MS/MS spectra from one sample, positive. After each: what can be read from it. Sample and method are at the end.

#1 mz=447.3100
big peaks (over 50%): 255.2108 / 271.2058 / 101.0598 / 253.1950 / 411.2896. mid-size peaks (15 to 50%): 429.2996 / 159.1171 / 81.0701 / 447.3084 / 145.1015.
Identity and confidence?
The ion is C27H43O5+. Retention time: 211 s.
Fragment ions: 81.0701 C6H9+; 101.0598 C5H9O2+; 145.1015 C11H13+; 159.1171 C12H15+; 253.1950 C19H25+ (C8H18O5 lost); 255.2108 C19H27+ (C8H16O5 lost); 271.2058 C19H27O+ (C8H16O4 lost); 411.2896 C27H39O3+ (2 H2O lost); 429.2996 C27H41O4+ (H2O lost); 447.3084 C27H43O5+ precursor

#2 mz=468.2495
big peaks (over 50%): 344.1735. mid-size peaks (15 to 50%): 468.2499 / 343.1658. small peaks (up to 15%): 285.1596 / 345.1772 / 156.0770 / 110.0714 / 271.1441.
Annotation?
No confident match or formula. Retention time: 211 s.

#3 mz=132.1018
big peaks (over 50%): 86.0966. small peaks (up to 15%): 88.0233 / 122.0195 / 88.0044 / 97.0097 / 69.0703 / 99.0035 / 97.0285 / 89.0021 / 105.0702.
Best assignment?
Likely formula C6H13NO2 ([M+H]+, ion C6H14NO2+). Likely class: Carboxylic acids and derivatives. Retention time: 213 s.
Fragment ions: 69.0703 C5H9+ (CH5NO2 lost); 86.0966 C5H12N+ (CH2O2 lost)
Possible structures for C6H13NO2 [M+H]+ (probability): Leucine, CC(C)CC(N)C(=O)O, p=0.50; Isoleucine, CCC(C)C(N)C(=O)O, p=0.08; Norleucine, CCCCC(N)C(=O)O, p=0.03; none of these, p=0.39

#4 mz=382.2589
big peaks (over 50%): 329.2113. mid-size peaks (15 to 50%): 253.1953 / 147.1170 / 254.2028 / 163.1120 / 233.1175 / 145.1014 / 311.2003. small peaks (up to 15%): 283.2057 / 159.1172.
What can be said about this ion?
Likely formula C21H32O5 ([M+NH4]+, ion C21H36NO5+). Likely class: Steroids and steroid derivatives. Retention time: 213 s.
Fragment ions: 145.1014 C11H13+; 147.1170 C11H15+; 159.1172 C12H15+; 163.1120 C11H15O+; 253.1953 C19H25+ (C2H11NO5 lost); 254.2028 C19H26+•; 283.2057 C20H27O+ (CH9NO4 lost); 311.2003 C21H27O2+ (H9NO3 lost); 329.2113 C21H29O3+ (2 H2O + NH3 lost)

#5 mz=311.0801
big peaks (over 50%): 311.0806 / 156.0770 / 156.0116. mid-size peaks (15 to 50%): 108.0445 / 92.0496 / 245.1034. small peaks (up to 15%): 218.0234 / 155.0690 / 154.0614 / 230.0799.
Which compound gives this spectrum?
C12H14N4O4S, seen as [M+H]+. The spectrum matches Sulfadimethoxine, O=S(=O)(Nc1cc(OC)nc(OC)n1)c1ccc(N)cc1 (MSI level 2). Alternative with the same formula: Sulfadoxine (COc1ncnc(NS(=O)(=O)c2ccc(N)cc2)c1OC). Class: Benzenoids > Benzene and substituted derivatives. Retention time: 215 s.
Fragment ions: 92.0496 C6H6N+; 108.0445 C6H6NO+; 154.0614 C6H8N3O2+ (C6H7NO2S lost); 156.0116 C6H6NO2S+ (C6H9N3O2 lost); 156.0770 C6H10N3O2+ (C6H5NO2S lost); 218.0234 C6H8N3O4S+ (C6H7N lost); 245.1034 C12H13N4O2+ (H2O2S lost); 311.0806 C12H15N4O4S+ precursor

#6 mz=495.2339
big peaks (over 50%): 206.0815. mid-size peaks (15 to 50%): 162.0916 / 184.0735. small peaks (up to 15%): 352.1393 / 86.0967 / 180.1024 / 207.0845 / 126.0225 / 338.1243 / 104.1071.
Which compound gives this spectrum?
Unassigned. Retention time: 217 s.

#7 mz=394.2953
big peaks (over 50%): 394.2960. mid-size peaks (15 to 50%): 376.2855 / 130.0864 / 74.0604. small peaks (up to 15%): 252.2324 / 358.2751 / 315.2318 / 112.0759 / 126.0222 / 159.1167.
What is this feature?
The ion is C23H40NO4+. Retention time: 218 s.
Fragment ions: 74.0604 C3H8NO+; 112.0759 C6H10NO+; 130.0864 C6H12NO2+; 159.1167 C12H15+; 252.2324 C16H30NO+ (C7H10O3 lost); 315.2318 C21H31O2+ (C2H9NO2 lost); 358.2751 C23H36NO2+ (2 H2O lost); 376.2855 C23H38NO3+ (H2O lost); 394.2960 C23H40NO4+ precursor

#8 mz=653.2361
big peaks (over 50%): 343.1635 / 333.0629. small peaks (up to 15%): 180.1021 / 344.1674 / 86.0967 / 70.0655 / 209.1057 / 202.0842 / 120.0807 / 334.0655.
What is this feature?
No confident match or formula. Retention time: 218 s.

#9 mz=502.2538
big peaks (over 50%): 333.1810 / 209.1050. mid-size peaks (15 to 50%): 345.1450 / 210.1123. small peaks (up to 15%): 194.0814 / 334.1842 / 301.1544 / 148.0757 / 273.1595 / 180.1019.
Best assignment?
Not annotated. Retention time: 223 s.

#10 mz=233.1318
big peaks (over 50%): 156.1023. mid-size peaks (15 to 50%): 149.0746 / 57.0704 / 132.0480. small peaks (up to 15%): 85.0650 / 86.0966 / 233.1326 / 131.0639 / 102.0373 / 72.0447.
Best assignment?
Likely formula C10H20N2O2S ([M+H]+, ion C10H21N2O2S+). Likely class: Carboxylic acids and derivatives. Retention time: 224 s.
Fragment ions: 57.0704 C4H9+ (C6H12N2O2S lost); 72.0447 C3H6NO+ (C7H15NOS lost); 85.0650 C5H9O+ (C5H12N2OS lost); 86.0966 C5H12N+ (C5H9NO2S lost); 102.0373 C4H8NS+ (C6H13NO2 lost); 131.0639 C5H11N2S+ (C5H10O2 lost); 132.0480 C5H10NOS+ (C5H11NO lost); 149.0746 C5H13N2OS+ (C5H8O lost); 156.1023 C8H14NO2+ (C2H7NS lost); 233.1326 C10H21N2O2S+ precursor
Possible structures for C10H20N2O2S [M+H]+ (probability): CCC(C)C(=O)NCCC(=O)NCCS (in silico), p=0.15; none of these, p=0.85

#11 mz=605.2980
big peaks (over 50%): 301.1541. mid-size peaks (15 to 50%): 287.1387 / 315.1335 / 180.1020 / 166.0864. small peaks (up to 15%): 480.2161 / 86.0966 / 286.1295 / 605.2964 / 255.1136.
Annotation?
Likely formula C33H40N4O7 ([M+H]+, ion C33H41N4O7+). Likely class: Tetrapyrroles and derivatives. Retention time: 225 s.
Fragment ions: 86.0966 C5H12N+; 166.0864 C9H12NO2+; 180.1020 C10H14NO2+; 255.1136 C15H15N2O2+; 286.1295 C13H20NO6+; 287.1387 C16H19N2O3+; 301.1541 C17H21N2O3+; 315.1335 C17H19N2O4+; 605.2964 C33H41N4O7+ precursor

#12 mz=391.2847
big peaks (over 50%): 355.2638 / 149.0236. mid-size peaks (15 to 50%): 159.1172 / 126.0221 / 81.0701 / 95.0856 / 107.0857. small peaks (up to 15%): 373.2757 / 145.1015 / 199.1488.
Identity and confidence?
The ion is C24H39O4+. Likely class: Steroids and steroid derivatives. Retention time: 227 s.
Fragment ions: 81.0701 C6H9+; 95.0856 C7H11+; 107.0857 C8H11+; 145.1015 C11H13+; 149.0236 C8H5O3+; 159.1172 C12H15+; 199.1488 C15H19+ (C9H20O4 lost); 355.2638 C24H35O2+ (2 H2O lost); 373.2757 C24H37O3+ (H2O lost)

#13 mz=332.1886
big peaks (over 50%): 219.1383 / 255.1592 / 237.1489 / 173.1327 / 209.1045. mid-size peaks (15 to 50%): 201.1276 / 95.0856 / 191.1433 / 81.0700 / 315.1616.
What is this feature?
The ion is C16H30NO4S+. Retention time: 228 s.
Fragment ions: 81.0700 C6H9+; 95.0856 C7H11+; 173.1327 C13H17+ (C3H13NO4S lost); 191.1433 C13H19O+ (C3H11NO3S lost); 201.1276 C14H17O+ (C2H13NO3S lost); 219.1383 C14H19O2+ (C2H11NO2S lost); 237.1489 C14H21O3+ (C2H9NOS lost); 255.1592 C14H23O4+ (C2H7NS lost); 315.1616 C16H27O4S+ (NH3 lost)

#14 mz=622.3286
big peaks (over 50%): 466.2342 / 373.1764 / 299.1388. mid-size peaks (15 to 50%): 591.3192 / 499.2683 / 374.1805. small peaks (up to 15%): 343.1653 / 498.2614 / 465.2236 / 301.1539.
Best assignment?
No confident match or formula. Retention time: 229 s.

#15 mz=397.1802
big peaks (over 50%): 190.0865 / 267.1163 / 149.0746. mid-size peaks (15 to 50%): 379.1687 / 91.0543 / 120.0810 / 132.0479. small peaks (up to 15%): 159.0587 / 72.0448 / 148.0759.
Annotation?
Likely formula C19H28N2O5S ([M+H]+, ion C19H29N2O5S+). Retention time: 232 s.
Fragment ions: 72.0448 C3H6NO+; 91.0543 C7H7+; 120.0810 C8H10N+; 132.0479 C5H10NOS+; 148.0759 C9H10NO+; 149.0746 C5H13N2OS+; 159.0587 C6H11N2OS+; 190.0865 C11H12NO2+; 267.1163 C13H19N2O2S+ (C6H10O3 lost); 379.1687 C19H27N2O4S+ (H2O lost)
Possible structures for C19H28N2O5S [M+H]+ (probability): CC(C)(CO)C(O)C(=O)NCCC(=O)NCCSC(=O)Cc1ccccc1 (in silico), p=0.24; none of these, p=0.76

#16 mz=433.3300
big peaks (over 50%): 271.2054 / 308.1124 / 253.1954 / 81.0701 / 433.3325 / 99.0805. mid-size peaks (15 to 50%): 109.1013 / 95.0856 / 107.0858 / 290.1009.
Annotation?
The ion is C27H45O4+. Retention time: 233 s.
Fragment ions: 81.0701 C6H9+; 95.0856 C7H11+; 99.0805 C6H11O+; 107.0858 C8H11+; 109.1013 C8H13+; 271.2054 C19H27O+ (C8H18O3 lost); 433.3325 C27H45O4+ precursor

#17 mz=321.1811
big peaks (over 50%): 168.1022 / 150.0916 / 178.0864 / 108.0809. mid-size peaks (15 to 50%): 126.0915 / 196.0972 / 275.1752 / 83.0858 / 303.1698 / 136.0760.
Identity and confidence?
Likely formula C17H24N2O4 ([M+H]+, ion C17H25N2O4+). Retention time: 234 s.
Fragment ions: 83.0858 C6H11+; 108.0809 C7H10N+; 126.0915 C7H12NO+ (C10H13NO3 lost); 136.0760 C8H10NO+ (C9H15NO3 lost); 150.0916 C9H12NO+ (C8H13NO3 lost); 168.1022 C9H14NO2+ (C8H11NO2 lost); 178.0864 C10H12NO2+ (C7H13NO2 lost); 196.0972 C10H14NO3+ (C7H11NO lost); 275.1752 C16H23N2O2+ (CH2O2 lost); 303.1698 C17H23N2O3+ (H2O lost)

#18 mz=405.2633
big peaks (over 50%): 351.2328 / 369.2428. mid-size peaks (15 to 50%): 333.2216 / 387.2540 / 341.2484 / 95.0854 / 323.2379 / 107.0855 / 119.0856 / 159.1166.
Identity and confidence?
Likely formula C24H36O5 ([M+H]+, ion C24H37O5+). Likely class: Steroids and steroid derivatives. Retention time: 234 s.
Fragment ions: 95.0854 C7H11+; 107.0855 C8H11+; 119.0856 C9H11+; 159.1166 C12H15+; 323.2379 C23H31O+ (CH6O4 lost); 333.2216 C24H29O+ (H8O4 lost); 341.2484 C23H33O2+ (CH2O2 + H2O lost); 351.2328 C24H31O2+ (3 H2O lost); 369.2428 C24H33O3+ (2 H2O lost); 387.2540 C24H35O4+ (H2O lost)
Possible structures for C24H36O5 [M+H]+ (probability): 12alpha-hydroxy-3,7-diketocholanic acid, CC(CCC(=O)O)C1CCC2C3C(=O)CC4CC(=O)CCC4(C)C3CC(O)C12C, p=0.15; 3alpha,12alpha-Dihydroxy-6-oxo-5beta-chol-7-en-24-oic Acid, CC(CCC(=O)O)C1CCC2C3=CC(=O)C4CC(O)CCC4(C)C3CC(O)C21C, p=0.09; 6,7-diketolithocholic acid, CC(CCC(=O)O)C1CCC2C3C(=O)C(=O)C4CC(O)CCC4(C)C3CCC12C, p=0.04; 3alpha-Hydroxy-1,7-dioxo-5beta-cholan-24-oic Acid, CC(CCC(=O)O)C1CCC2C3C(=O)CC4CC(O)CC(=O)C4(C)C3CCC12C, p=0.04; 2beta,3beta-Dihydroxy-6-oxo-5alpha-chol-7-en-24-oic acid, CC(CCC(=O)O)C1CCC2C3=CC(=O)C4CC(O)C(O)CC4(C)C3CCC21C, p=0.03; none of these, p=0.65

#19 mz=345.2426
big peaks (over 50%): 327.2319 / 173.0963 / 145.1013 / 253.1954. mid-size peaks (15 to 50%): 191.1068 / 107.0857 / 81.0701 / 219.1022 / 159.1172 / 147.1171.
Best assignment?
The ion is C22H33O3+. Retention time: 237 s.
Fragment ions: 81.0701 C6H9+; 107.0857 C8H11+; 145.1013 C11H13+; 147.1171 C11H15+ (C11H18O3 lost); 159.1172 C12H15+ (C10H18O3 lost); 173.0963 C12H13O+ (C10H20O2 lost); 191.1068 C12H15O2+ (C10H18O lost); 219.1022 C13H15O3+ (C9H18 lost); 253.1954 C19H25+ (C3H8O3 lost); 327.2319 C22H31O2+ (H2O lost)

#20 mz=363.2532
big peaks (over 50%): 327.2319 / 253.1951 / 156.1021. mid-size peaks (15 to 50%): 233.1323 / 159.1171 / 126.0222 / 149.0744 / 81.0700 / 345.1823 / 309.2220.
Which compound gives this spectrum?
The ion is C22H35O4+. Likely class: Steroids and steroid derivatives. Retention time: 239 s.
Fragment ions: 81.0700 C6H9+; 159.1171 C12H15+; 253.1951 C19H25+ (C3H10O4 lost); 309.2220 C22H29O+ (3 H2O lost); 327.2319 C22H31O2+ (2 H2O lost)
Possible structures for C22H34O4 [M+H]+ (probability): CC1C(=O)OC2CC3C4CCC5CC(O)C(O)CC5(C)C4CCC3(C)C21, p=0.11; CC(C(=O)O)C1CCC2C3CCC4CC(O)CCC4(C)C3C(=O)CC12C, p=0.06; none of these, p=0.83

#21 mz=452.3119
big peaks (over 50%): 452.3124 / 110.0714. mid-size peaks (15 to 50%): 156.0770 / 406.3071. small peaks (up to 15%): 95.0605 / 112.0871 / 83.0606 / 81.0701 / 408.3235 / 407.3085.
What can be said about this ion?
Likely formula C24H41N3O5 ([M+H]+, ion C24H42N3O5+). Likely class: Carboxylic acids and derivatives. Retention time: 239 s.
Fragment ions: 81.0701 C6H9+; 83.0606 C4H7N2+; 95.0605 C5H7N2+; 110.0714 C5H8N3+; 112.0871 C5H10N3+; 156.0770 C6H10N3O2+; 406.3071 C23H40N3O3+ (CH2O2 lost); 452.3124 C24H42N3O5+ precursor
Possible structures for C24H41N3O5 [M+H]+ (probability): O=C(O)CCCCCCCCCCCCCCCCC(=O)NC(Cc1cnc[nH]1)C(=O)O (in silico), p=0.09; O=C(CCCCCCCC1OC1CCCCCCCCO)NC(Cc1cnc[nH]1)C(=O)O (in silico), p=0.05; none of these, p=0.86

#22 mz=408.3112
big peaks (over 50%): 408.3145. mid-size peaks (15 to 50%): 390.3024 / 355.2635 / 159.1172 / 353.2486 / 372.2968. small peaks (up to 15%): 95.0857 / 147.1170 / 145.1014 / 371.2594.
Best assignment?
No confident match or formula. Retention time: 240 s.

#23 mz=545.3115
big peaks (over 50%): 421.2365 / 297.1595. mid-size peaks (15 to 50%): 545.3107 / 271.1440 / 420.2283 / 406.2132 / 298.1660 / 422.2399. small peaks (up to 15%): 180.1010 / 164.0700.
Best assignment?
Not annotated. Retention time: 241 s.

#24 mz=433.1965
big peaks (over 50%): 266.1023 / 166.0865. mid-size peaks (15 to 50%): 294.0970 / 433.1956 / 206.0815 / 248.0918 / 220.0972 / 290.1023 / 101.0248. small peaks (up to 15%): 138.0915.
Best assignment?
The ion is C22H29N2O7+. Retention time: 241 s.
Fragment ions: 138.0915 C8H12NO+; 166.0865 C9H12NO2+; 206.0815 C11H12NO3+; 220.0972 C12H14NO3+; 248.0918 C13H14NO4+ (C9H15NO3 lost); 266.1023 C13H16NO5+ (C9H13NO2 lost); 290.1023 C15H16NO5+ (C7H13NO2 lost); 294.0970 C14H16NO6+ (C8H13NO lost); 433.1956 C22H29N2O7+ precursor

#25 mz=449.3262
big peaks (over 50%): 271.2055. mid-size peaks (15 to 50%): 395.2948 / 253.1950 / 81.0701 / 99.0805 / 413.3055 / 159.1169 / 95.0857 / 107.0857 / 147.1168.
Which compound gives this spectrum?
Likely formula C27H44O5 ([M+H]+, ion C27H45O5+). Likely class: Steroids and steroid derivatives. Retention time: 242 s.
Fragment ions: 81.0701 C6H9+; 95.0857 C7H11+; 99.0805 C6H11O+; 107.0857 C8H11+; 147.1168 C11H15+; 159.1169 C12H15+; 271.2055 C19H27O+ (C8H18O4 lost); 395.2948 C27H39O2+ (3 H2O lost); 413.3055 C27H41O3+ (2 H2O lost)

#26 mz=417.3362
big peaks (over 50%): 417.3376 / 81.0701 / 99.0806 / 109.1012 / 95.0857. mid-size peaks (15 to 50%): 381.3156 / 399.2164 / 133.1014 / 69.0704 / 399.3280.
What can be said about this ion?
The ion is C27H45O3+. Likely class: Steroids and steroid derivatives. Retention time: 244 s.
Fragment ions: 69.0704 C5H9+; 81.0701 C6H9+; 95.0857 C7H11+; 99.0806 C6H11O+; 109.1012 C8H13+; 133.1014 C10H13+; 381.3156 C27H41O+ (2 H2O lost); 399.3280 C27H43O2+ (H2O lost); 417.3376 C27H45O3+ precursor

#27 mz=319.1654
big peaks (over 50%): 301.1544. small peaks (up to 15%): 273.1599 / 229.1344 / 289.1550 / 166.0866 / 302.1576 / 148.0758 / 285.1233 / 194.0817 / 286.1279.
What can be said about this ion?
Likely formula C17H22N2O4 ([M+H]+, ion C17H23N2O4+). Retention time: 245 s.
Fragment ions: 148.0758 C9H10NO+ (C8H13NO3 lost); 166.0866 C9H12NO2+ (C8H11NO2 lost); 194.0817 C10H12NO3+ (C7H11NO lost); 229.1344 C14H17N2O+ (C3H6O3 lost); 273.1599 C16H21N2O2+ (CH2O2 lost); 285.1233 C16H17N2O3+ (CH6O lost); 289.1550 C16H21N2O3+ (CH2O lost); 301.1544 C17H21N2O3+ (H2O lost)

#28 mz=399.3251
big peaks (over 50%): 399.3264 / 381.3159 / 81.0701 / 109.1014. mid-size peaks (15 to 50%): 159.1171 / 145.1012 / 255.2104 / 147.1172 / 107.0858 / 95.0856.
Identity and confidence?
The ion is C27H43O2+. Likely class: Steroids and steroid derivatives. Retention time: 246 s.
Fragment ions: 81.0701 C6H9+; 95.0856 C7H11+; 107.0858 C8H11+; 109.1014 C8H13+; 145.1012 C11H13+; 147.1172 C11H15+; 159.1171 C12H15+; 255.2104 C19H27+ (C8H16O2 lost); 381.3159 C27H41O+ (H2O lost); 399.3264 C27H43O2+ precursor

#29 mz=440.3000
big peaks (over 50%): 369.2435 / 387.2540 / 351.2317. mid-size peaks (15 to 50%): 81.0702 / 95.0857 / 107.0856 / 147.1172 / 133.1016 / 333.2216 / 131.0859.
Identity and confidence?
Likely formula C24H38O6 ([M+NH4]+, ion C24H42NO6+). Retention time: 246 s.
Fragment ions: 81.0702 C6H9+; 95.0857 C7H11+; 107.0856 C8H11+; 131.0859 C10H11+; 133.1016 C10H13+; 147.1172 C11H15+; 351.2317 C24H31O2+ (H11NO4 lost); 369.2435 C24H33O3+ (H9NO3 lost); 387.2540 C24H35O4+ (2 H2O + NH3 lost)

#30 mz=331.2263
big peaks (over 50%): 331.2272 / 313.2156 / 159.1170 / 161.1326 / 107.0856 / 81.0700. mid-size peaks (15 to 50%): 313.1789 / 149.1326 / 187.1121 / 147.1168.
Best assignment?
The ion is C21H31O3+. Likely class: Steroids and steroid derivatives. Retention time: 249 s.
Fragment ions: 81.0700 C6H9+; 107.0856 C8H11+; 147.1168 C11H15+ (C10H16O3 lost); 149.1326 C11H17+ (C10H14O3 lost); 159.1170 C12H15+ (C9H16O3 lost); 161.1326 C12H17+ (C9H14O3 lost); 187.1121 C13H15O+ (C8H16O2 lost); 313.2156 C21H29O2+ (H2O lost); 331.2272 C21H31O3+ precursor
Possible structures (probability): CC12CCC(O)CC1CCC1C2C(O)CC2(C)C1CCC2(O)C(=O)CO as [M+H-2H2O]+, p=0.20; CC12CCC(O)CC1CCC1C2CCC2(C)C1CC1OC12C(=O)CO as [M+H-H2O]+, p=0.03; CC12CCC3C(CCC4CC(O)CCC43C)C1=CC=C2C(=O)CO as [M+H]+ (in silico), p=0.03; none of these, p=0.74
